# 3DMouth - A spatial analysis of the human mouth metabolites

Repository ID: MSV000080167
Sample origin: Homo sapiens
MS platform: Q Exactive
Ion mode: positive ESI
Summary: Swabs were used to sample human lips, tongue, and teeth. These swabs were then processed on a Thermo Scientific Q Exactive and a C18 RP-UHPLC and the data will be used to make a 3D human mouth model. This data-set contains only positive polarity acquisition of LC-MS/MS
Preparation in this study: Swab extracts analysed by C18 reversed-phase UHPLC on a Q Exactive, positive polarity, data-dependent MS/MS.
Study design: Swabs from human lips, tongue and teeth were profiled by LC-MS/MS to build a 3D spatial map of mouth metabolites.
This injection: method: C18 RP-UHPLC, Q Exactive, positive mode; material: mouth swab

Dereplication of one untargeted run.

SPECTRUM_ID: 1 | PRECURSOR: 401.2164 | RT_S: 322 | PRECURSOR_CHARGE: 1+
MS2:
83.050,"6"(C5H7O+) 101.060,"27"(C5H9O2+) 103.076,"6"(C5H11O2+) 111.044,"53"(C6H7O2+)
129.055,"73"(C6H9O3+) 130.058,"5" 147.065,"46"(C6H11O4+) 183.101,"64"(C10H15O3+)
184.105,"7" 201.112,"100"(C10H17O4+) 202.115,"13" 255.159,"26"(C14H23O4+)
256.163,"4" 401.216,"14"(C20H33O8+ precursor)
The ion is C20H33O8+.

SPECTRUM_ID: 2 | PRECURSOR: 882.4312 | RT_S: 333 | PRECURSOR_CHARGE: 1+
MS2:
83.050,"5"(C5H7O+) 111.044,"15"(C6H7O2+) 127.075,"4" 155.070,"100"
156.073,"9" 173.081,"22"(C8H13O4+) 199.096,"3" 217.107,"26"(C10H17O5+)
389.180,"7" 433.206,"8" 452.180,"4" 821.379,"3"
865.405,"22"(C40H65O20+) 866.408,"11"(C39H64NO20+)
C40H68NO20+; most likely C40H64O20 as [M+NH4]+. No structure assigned.

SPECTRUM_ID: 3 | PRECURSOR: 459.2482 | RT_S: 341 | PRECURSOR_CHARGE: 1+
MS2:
89.060,"7" 107.071,"7"(C4H11O3+) 123.081,"100"(C8H11O+) 124.084,"10"
155.070,"22" 193.061,"15"(C9H9N2O3+) 219.076,"10"(C11H11N2O3+) 289.037,"5"
297.123,"42"(C17H17N2O3+) 298.126,"10" 315.134,"5"(C17H19N2O4+) 341.149,"7"(C19H21N2O4+)
377.089,"8" 397.212,"13"(C23H29N2O4+)
C25H35N2O6+; most likely C25H34N2O6 as [M+H]+. No structure assigned.

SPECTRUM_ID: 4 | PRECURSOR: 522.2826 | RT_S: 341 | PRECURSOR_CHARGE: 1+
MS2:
81.070,"14"(C6H9+) 83.086,"6"(C6H11+) 88.040,"5"(C3H6NO2+) 93.070,"4"(C7H9+)
95.086,"13"(C7H11+) 97.102,"4"(C7H13+) 107.086,"3" 109.101,"7"(C8H13+)
121.101,"4" 123.117,"4"(C9H15+) 133.101,"3" 155.070,"4"
337.273,"100"(C21H37O3+) 338.277,"28"
The ion is C24H45NO9P+.

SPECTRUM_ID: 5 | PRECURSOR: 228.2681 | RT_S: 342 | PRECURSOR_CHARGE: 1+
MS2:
81.071,"1" 83.087,"1"(C6H11+) 84.090,"1" 85.102,"1"
95.086,"2" 97.102,"1" 109.103,"1" 116.144,"22"(C7H18N+)
117.147,"2" 144.176,"1" 151.040,"1" 228.268,"100"(C15H34N+ precursor)
The ion is C15H34N+.

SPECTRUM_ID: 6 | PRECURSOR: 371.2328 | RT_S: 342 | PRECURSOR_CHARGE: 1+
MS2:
85.029,"3" 121.065,"2" 123.081,"99"(C8H11O+) 124.084,"9"
149.071,"4" 175.086,"37"(C10H11N2O+) 176.090,"4" 177.066,"5"(C9H9N2O2+)
193.097,"100"(C10H13N2O2+) 194.100,"13" 297.159,"6"(C18H21N2O2+) 315.170,"82"(C18H23N2O3+)
316.173,"20" 371.232,"37"(C22H31N2O3+ precursor)
C22H31N2O3+; most likely C22H30N2O3 as [M+H]+. No structure assigned.

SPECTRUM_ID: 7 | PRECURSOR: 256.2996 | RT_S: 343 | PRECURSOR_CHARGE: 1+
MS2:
81.070,"1" 129.091,"1" 144.175,"13"(C9H22N+) 145.178,"1"
186.222,"1"(C12H28N+) 256.300,"100"(C17H38N+ precursor)
The ion is C17H38N+.

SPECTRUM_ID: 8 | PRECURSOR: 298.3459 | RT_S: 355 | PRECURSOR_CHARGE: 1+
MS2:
102.128,"3"(C6H16N+) 186.221,"37"(C12H28N+) 187.225,"6" 214.253,"1"
253.158,"1" 298.346,"100"(C20H44N+ precursor)
The ion is C20H44N+.

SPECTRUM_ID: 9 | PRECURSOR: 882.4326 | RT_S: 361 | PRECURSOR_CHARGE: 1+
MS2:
83.050,"6"(C5H7O+) 103.076,"3" 111.044,"16"(C6H7O2+) 127.075,"4"
129.055,"5"(C6H9O3+) 155.070,"100" 156.076,"8" 173.081,"28"(C8H13O4+)
217.107,"28"(C10H17O5+) 261.133,"4" 389.180,"7" 433.206,"9"
865.405,"13"(C40H65O20+) 866.409,"7"(C39H64NO20+)
C40H68NO20+; most likely C40H64O20 as [M+NH4]+. No structure assigned.

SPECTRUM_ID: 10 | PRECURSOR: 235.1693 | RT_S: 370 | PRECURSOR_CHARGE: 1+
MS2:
123.044,"1"(C7H7O2+) 155.070,"1" 173.081,"1" 179.106,"25"(C11H15O2+ from *c1cc(C=O)cc(C(C)(C)C)c1O)
180.110,"3" 219.138,"1" 235.169,"100"(C15H23O2+ precursor)
Best structure, with high confidence: 3,5-Ditert-butyl-4-hydroxybenzaldehyde, CC(C)(C)c1cc(C=O)cc(C(C)(C)C)c1O (C15H22O2, [M+H]+).
Possible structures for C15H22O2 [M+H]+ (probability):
  3,5-Ditert-butyl-4-hydroxybenzaldehyde, CC(C)(C)c1cc(C=O)cc(C(C)(C)C)c1O: 0.91
  3,5-Di-tert-butylsalicylaldehyde, CC(C)(C)c1cc(C=O)c(O)c(C(C)(C)C)c1: 0.05
  other: 0.04

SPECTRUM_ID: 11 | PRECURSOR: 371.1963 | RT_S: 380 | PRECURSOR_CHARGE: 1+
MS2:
95.086,"2" 123.081,"100"(C8H11O+) 124.084,"10" 147.055,"3"
175.050,"17"(C9H7N2O2+) 176.053,"2" 193.061,"59"(C9H9N2O3+) 194.064,"7"
315.133,"6"(C17H19N2O4+)
C21H27N2O4+; most likely C21H26N2O4 as [M+H]+. No structure assigned.

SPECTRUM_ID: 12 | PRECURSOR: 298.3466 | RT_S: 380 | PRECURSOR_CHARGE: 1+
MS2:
83.086,"1" 85.102,"1" 102.128,"2"(C6H16N+) 122.060,"1"
123.092,"1" 186.221,"18"(C12H28N+) 187.225,"3" 214.252,"1"
295.086,"1" 298.346,"100"(C20H44N+ precursor)
The ion is C20H44N+.

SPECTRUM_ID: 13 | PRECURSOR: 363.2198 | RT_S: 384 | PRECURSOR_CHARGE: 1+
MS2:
77.006,"3" 85.102,"29"(C6H13+) 86.105,"2" 99.117,"4"
105.001,"100"(C3H5O2S+) 106.004,"4" 106.996,"3" 113.133,"2"
123.011,"4"(C3H7O3S+) 177.021,"24"(C6H9O4S+) 178.025,"2" 195.032,"4"
241.216,"3"
C18H35O5S+; most likely C18H34O5S as [M+H]+. No structure assigned.
Possible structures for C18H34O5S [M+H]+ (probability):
  CCCCCCCCCCCCOC(=O)CCS(=O)CCC(=O)O (in silico): 0.12
  other: 0.88

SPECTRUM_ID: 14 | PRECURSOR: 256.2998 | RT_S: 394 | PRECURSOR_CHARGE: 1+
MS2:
81.070,"1" 83.086,"1"(C6H11+) 95.086,"1" 97.101,"1"(C7H13+)
99.045,"1" 109.102,"1" 123.118,"1" 127.039,"1"
144.175,"14"(C9H22N+) 145.178,"1" 186.224,"1" 256.299,"100"(C17H38N+ precursor)
The ion is C17H38N+. Likely class: Organonitrogen compounds.

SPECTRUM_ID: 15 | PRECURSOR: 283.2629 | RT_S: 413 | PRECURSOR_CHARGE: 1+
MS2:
81.070,"77"(C6H9+) 83.086,"100"(C6H11+) 85.102,"60"(C6H13+) 93.070,"45"(C7H9+)
95.086,"87"(C7H11+) 97.065,"44"(C6H9O+) 97.102,"90"(C7H13+) 107.086,"55"(C8H11+)
109.101,"57"(C8H13+) 121.101,"69"(C9H13+) 135.117,"82"(C10H15+) 149.132,"67"(C11H17+)
163.148,"48" 247.242,"71"(C18H31+)
The ion is C18H35O2+.

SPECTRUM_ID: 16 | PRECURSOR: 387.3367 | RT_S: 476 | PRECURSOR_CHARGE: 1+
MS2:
106.065,"9"(C7H8N+) 108.068,"5" 111.044,"3" 123.092,"100"(C7H11N2+)
124.076,"11"(C7H10NO+) 124.095,"8" 149.071,"8"(C8H9N2O+) 155.070,"19"
173.081,"6" 217.107,"3" 387.336,"59"(C25H43N2O+ precursor)
C25H43N2O+; most likely C25H42N2O as [M+H]+. No structure assigned. Likely class: Benzene and substituted derivatives.

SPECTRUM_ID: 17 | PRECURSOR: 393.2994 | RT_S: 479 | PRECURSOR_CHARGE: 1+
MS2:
83.086,"5"(C6H11+) 109.101,"8"(C8H13+) 125.133,"13"(C9H17+) 135.117,"42"(C10H15+)
136.120,"5" 149.023,"9"(C8H5O3+) 149.132,"12"(C11H17+) 150.027,"6"
163.148,"6"(C12H19+) 177.164,"22"(C13H21+) 189.164,"9"(C14H21+) 203.179,"6"(C15H23+)
259.242,"100"(C19H31+) 260.245,"26"
C24H41O4+; most likely C24H40O4 as [M+H]+. No structure assigned.

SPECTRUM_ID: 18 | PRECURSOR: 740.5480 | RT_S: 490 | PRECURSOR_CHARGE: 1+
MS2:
81.070,"2" 83.086,"3" 87.045,"3" 89.060,"21"(C4H9O2+)
95.016,"3" 95.086,"3" 103.076,"35"(C5H11O2+) 104.079,"2"
133.086,"14" 147.047,"4" 147.102,"7"(C7H15O3+) 177.112,"4"(C8H17O4+)
309.278,"100"(C20H37O2+) 310.282,"24"
C38H78NO12+; most likely C38H74O12 as [M+NH4]+. No structure assigned.
Possible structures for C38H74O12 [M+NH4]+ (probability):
  CCCCCCCCC=CCCCCCCCC(=O)OCCOCCOCCOCCOCCOCCOCCOCCOCCOCCO (in silico): 0.22
  other: 0.78

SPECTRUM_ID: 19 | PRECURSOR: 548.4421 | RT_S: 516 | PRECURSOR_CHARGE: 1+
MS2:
83.086,"10"(C6H11+) 97.103,"4"(C7H13+) 103.076,"17"(C5H11O2+) 149.071,"15"(C8H9N2O+)
167.081,"30"(C8H11N2O2+) 175.050,"4" 387.337,"5"(C25H43N2O+) 413.316,"16"
414.319,"6" 431.272,"4" 431.326,"100"(C26H43N2O3+) 432.330,"36"
433.334,"4" 513.405,"6"(C32H53N2O3+)
C32H58N3O4+; most likely C32H54N2O4 as [M+NH4]+. No structure assigned.

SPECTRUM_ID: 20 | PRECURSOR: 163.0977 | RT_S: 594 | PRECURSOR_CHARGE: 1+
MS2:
81.045,"40"(C4H5N2+) 82.053,"26" 83.061,"13"(C4H7N2+) 95.061,"17"(C5H7N2+)
97.076,"12"(C5H9N2+) 121.064,"7" 121.076,"11"(C7H9N2+) 122.071,"91"(C6H8N3+)
123.067,"8"(C5H7N4+) 123.079,"30" 124.087,"10"(C6H10N3+) 136.087,"37"(C7H10N3+)
140.082,"13" 163.098,"100"(C8H11N4+ precursor)
The ion is C8H11N4+.

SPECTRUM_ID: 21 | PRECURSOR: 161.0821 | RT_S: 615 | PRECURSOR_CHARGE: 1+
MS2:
79.030,"13"(C4H3N2+) 80.037,"16" 81.045,"21"(C4H5N2+) 82.053,"17"
93.045,"24"(C5H5N2+) 95.061,"12"(C5H7N2+) 120.056,"62"(C6H6N3+) 121.064,"75"
122.072,"42"(C6H8N3+) 123.079,"17" 134.071,"28"(C7H8N3+) 136.087,"21"
138.066,"13" 161.082,"100"(C8H9N4+ precursor)
The ion is C8H9N4+.

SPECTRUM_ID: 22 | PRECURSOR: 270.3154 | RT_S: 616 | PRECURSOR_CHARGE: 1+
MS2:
85.102,"1"(C6H13+) 102.128,"2"(C6H16N+) 184.205,"1"(C12H26N+) 186.221,"10"(C12H28N+)
187.225,"2" 270.315,"100"(C18H40N+ precursor)
The ion is C18H40N+.

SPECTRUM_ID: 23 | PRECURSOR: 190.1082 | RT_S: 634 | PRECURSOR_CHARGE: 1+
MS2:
80.050,"15"(C5H6N+) 107.061,"20"(C6H7N2+) 108.056,"17"(C5H6N3+) 109.076,"11"(C6H9N2+)
110.072,"18"(C5H8N3+) 122.071,"15"(C6H8N3+) 124.087,"17"(C6H10N3+) 148.087,"34"(C8H10N3+)
149.082,"100"(C7H9N4+) 150.089,"18" 150.102,"11"(C8H12N3+) 163.098,"14"(C8H11N4+)
173.082,"14"(C9H9N4+) 190.108,"45"(C9H12N5+ precursor)
The ion is C9H12N5+.

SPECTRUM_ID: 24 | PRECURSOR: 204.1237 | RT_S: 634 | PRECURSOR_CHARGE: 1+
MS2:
95.061,"25"(C5H7N2+) 97.078,"21"(C5H9N2+) 110.072,"24"(C5H8N3+) 113.964,"27"
122.071,"48"(C6H8N3+) 124.087,"21"(C6H10N3+) 136.087,"35"(C7H10N3+) 137.082,"21"(C6H9N4+)
161.082,"23"(C8H9N4+) 162.105,"28"(C9H12N3+) 163.100,"77"(C8H11N4+) 164.095,"33"(C7H10N5+)
187.100,"26"(C10H11N4+) 204.124,"100"(C10H14N5+ precursor)
The ion is C10H14N5+.

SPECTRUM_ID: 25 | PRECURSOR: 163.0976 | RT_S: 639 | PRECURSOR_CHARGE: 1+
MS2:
81.045,"41"(C4H5N2+) 82.053,"30" 83.061,"11"(C4H7N2+) 95.061,"17"(C5H7N2+)
97.076,"14"(C5H9N2+) 121.064,"7" 121.076,"13"(C7H9N2+) 122.071,"84"(C6H8N3+)
123.079,"30" 124.087,"10"(C6H10N3+) 136.087,"38"(C7H10N3+) 140.082,"14"
148.086,"8" 163.098,"100"(C8H11N4+ precursor)
The ion is C8H11N4+.

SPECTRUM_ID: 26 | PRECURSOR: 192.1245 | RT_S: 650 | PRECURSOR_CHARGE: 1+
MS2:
109.076,"25"(C6H9N2+) 110.072,"48"(C5H8N3+) 111.092,"18"(C6H11N2+) 112.089,"16"(C5H10N3+)
125.084,"25"(C5H9N4+) 126.068,"14" 135.044,"61" 136.087,"20"(C7H10N3+)
149.084,"66"(C7H9N4+) 150.105,"21"(C8H12N3+) 151.098,"46"(C7H11N4+) 153.114,"13"(C7H13N4+)
175.098,"17"(C9H11N4+) 192.124,"100"(C9H14N5+ precursor)
The ion is C9H14N5+.

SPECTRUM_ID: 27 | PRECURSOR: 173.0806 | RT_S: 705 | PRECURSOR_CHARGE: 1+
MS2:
83.050,"21"(C5H7O+) 101.060,"25"(C5H9O2+) 111.044,"45"(C6H7O2+) 114.092,"45"
125.961,"6" 129.055,"33"(C6H9O3+) 130.967,"11" 131.932,"7"
148.977,"26" 149.940,"23" 150.016,"7" 151.940,"7"
155.070,"47" 173.081,"100"(C8H13O4+ precursor)
The ion is C8H13O4+. Possibly formed in the source.
